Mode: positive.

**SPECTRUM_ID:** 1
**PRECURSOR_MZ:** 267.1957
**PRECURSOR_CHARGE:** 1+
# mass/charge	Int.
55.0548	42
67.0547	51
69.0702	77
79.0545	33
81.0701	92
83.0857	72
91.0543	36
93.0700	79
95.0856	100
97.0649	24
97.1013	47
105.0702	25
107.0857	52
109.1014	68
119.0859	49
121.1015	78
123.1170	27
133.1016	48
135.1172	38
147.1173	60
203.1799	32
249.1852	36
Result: Composition C16H27O3+; not identified further. Retention 4.8 min.
Peak formulas, by exact mass: 249.1852: C16H25O2+ (loss of H2O); 203.1799: C15H23+ (loss of CH2O2 + H2O); 147.1173: C11H15+; 135.1172: C10H15+; 133.1016: C10H13+; 123.1170: C9H15+; 121.1015: C9H13+; 119.0859: C9H11+; 109.1014: C8H13+; 107.0857: C8H11+; 105.0702: C8H9+; 97.1013: C7H13+; 97.0649: C6H9O+; 95.0856: C7H11+; 93.0700: C7H9+; 91.0543: C7H7+; 83.0857: C6H11+; 81.0701: C6H9+; 79.0545: C6H7+; 69.0702: C5H9+; 67.0547: C5H7+; 55.0548: C4H7+

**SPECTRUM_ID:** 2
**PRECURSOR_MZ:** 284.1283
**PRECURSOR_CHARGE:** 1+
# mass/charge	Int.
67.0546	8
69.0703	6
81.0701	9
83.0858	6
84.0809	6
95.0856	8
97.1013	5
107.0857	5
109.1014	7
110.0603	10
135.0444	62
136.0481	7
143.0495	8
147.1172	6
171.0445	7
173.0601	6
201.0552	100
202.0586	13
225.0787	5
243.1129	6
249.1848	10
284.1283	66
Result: C17H18NO3+; most likely C17H17NO3 as [M+H]+. No structure assigned. Retention 4.8 min.
Peak formulas, by exact mass: 284.1283: C17H18NO3+ precursor; 201.0552: C12H9O3+ (loss of C5H9N); 173.0601: C11H9O2+; 171.0445: C11H7O2+; 147.1172: C11H15+; 143.0495: C10H7O+; 135.0444: C8H7O2+; 110.0603: C6H8NO+; 109.1014: C8H13+; 107.0857: C8H11+; 97.1013: C7H13+; 95.0856: C7H11+; 84.0809: C5H10N+; 83.0858: C6H11+; 81.0701: C6H9+; 69.0703: C5H9+; 67.0546: C5H7+
Candidates for C17H17NO3 [M+H]+, with the chance of each: 0.15 O=C(C=CC=Cc1ccc2c(c1)OCO2)N1C=CCCC1 (in silico); 0.85 none of these

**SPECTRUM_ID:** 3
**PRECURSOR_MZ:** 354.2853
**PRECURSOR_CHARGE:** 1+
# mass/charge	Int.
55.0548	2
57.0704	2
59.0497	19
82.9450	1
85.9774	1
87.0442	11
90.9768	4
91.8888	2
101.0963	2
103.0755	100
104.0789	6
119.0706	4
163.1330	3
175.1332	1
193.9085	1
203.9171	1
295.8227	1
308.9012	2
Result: C17H40NO6+; most likely C17H36O6 as [M+NH4]+. No structure assigned. Retention 4.9 min.
Peak formulas, by exact mass: 119.0706: C5H11O3+; 103.0755: C5H11O2+; 87.0442: C4H7O2+; 59.0497: C3H7O+
Candidates for C17H36O6 [M+NH4]+, with the chance of each: 0.42 CCCCOCCOCCOCOCCOCCOCCCC; 0.58 none of these

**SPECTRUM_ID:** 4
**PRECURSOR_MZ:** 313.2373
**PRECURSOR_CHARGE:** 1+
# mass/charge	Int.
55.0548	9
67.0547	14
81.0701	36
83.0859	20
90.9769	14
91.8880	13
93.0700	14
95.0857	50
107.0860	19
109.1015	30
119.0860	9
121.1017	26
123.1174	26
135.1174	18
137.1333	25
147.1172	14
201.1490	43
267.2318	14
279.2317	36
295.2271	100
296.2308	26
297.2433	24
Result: C18H33O4+; most likely C18H32O4 as [M+H]+. No structure assigned. Retention 4.9 min.
Peak formulas, by exact mass: 295.2271: C18H31O3+ (loss of H2O); 267.2318: C17H31O2+ (loss of CH2O2); 201.1490: C11H21O3+; 147.1172: C11H15+; 137.1333: C10H17+; 135.1174: C10H15+; 123.1174: C9H15+; 121.1017: C9H13+; 119.0860: C9H11+; 109.1015: C8H13+; 107.0860: C8H11+; 95.0857: C7H11+; 93.0700: C7H9+; 83.0859: C6H11+; 81.0701: C6H9+; 67.0547: C5H7+; 55.0548: C4H7+

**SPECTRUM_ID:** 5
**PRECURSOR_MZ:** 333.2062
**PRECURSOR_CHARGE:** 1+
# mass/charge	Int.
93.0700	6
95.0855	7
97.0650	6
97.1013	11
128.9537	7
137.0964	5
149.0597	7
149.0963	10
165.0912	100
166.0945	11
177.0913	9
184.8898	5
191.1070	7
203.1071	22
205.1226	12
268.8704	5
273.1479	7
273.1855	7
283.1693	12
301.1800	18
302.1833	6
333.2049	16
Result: C20H29O4+; most likely C20H28O4 as [M+H]+. No structure assigned. Retention 5.0 min.
Peak formulas, by exact mass: 333.2049: C20H29O4+ precursor; 301.1800: C19H25O3+ (loss of CH4O); 283.1693: C19H23O2+ (loss of CH6O2); 273.1855: C18H25O2+ (loss of C2H4O2); 205.1226: C13H17O2+; 203.1071: C13H15O2+; 191.1070: C12H15O2+; 177.0913: C11H13O2+; 165.0912: C10H13O2+; 149.0963: C10H13O+; 149.0597: C9H9O2+; 137.0964: C9H13O+; 97.1013: C7H13+; 97.0650: C6H9O+; 95.0855: C7H11+; 93.0700: C7H9+

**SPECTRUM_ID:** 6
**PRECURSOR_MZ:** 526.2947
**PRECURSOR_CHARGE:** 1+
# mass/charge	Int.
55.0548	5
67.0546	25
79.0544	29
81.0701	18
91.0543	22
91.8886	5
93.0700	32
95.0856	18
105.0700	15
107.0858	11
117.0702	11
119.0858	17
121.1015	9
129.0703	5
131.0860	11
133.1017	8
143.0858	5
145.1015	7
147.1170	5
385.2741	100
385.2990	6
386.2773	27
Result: Level 3: LPE 22:6 | C27H44NO7P | [M+H]+. Double-bond position and branching are not determined. Retention 5.0 min.
Peak formulas, by exact mass: 385.2741: C25H37O3+; 147.1170: C11H15+; 145.1015: C11H13+; 143.0858: C11H11+; 133.1017: C10H13+; 131.0860: C10H11+; 129.0703: C10H9+; 121.1015: C9H13+; 119.0858: C9H11+; 117.0702: C9H9+; 107.0858: C8H11+; 105.0700: C8H9+; 95.0856: C7H11+; 93.0700: C7H9+; 91.0543: C7H7+; 81.0701: C6H9+; 79.0544: C6H7+; 67.0546: C5H7+; 55.0548: C4H7+

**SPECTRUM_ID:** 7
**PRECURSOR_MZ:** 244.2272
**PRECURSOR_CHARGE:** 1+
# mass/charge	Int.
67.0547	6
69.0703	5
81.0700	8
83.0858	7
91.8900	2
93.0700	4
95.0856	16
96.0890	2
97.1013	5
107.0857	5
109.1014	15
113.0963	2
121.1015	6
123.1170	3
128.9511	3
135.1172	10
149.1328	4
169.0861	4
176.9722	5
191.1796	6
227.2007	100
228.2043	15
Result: C14H30NO2+; most likely C14H26O2 as [M+NH4]+. No structure assigned. Retention 5.0 min.
Peak formulas, by exact mass: 227.2007: C14H27O2+ (loss of NH3); 191.1796: C14H23+ (loss of 2 H2O + NH3); 149.1328: C11H17+ (loss of C3H13NO2); 121.1015: C9H13+; 109.1014: C8H13+; 107.0857: C8H11+; 97.1013: C7H13+; 95.0856: C7H11+; 83.0858: C6H11+; 81.0700: C6H9+; 69.0703: C5H9+; 67.0547: C5H7+

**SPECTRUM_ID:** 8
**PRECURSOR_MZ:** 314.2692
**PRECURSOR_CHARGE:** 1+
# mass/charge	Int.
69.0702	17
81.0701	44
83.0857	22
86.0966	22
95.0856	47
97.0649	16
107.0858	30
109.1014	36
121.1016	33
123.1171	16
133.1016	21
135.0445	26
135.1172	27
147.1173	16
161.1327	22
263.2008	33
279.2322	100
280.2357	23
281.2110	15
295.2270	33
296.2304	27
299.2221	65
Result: Composition C18H36NO3+; not identified further. Retention 5.1 min.
Peak formulas, by exact mass: 279.2322: C18H31O2+ (loss of H2O + NH3); 161.1327: C12H17+; 147.1173: C11H15+; 135.1172: C10H15+; 133.1016: C10H13+; 123.1171: C9H15+; 121.1016: C9H13+; 109.1014: C8H13+; 107.0858: C8H11+; 97.0649: C6H9O+; 95.0856: C7H11+; 83.0857: C6H11+; 81.0701: C6H9+; 69.0702: C5H9+

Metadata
Organism or sample type: Homo sapiens
MS platform: Q Exactive
Study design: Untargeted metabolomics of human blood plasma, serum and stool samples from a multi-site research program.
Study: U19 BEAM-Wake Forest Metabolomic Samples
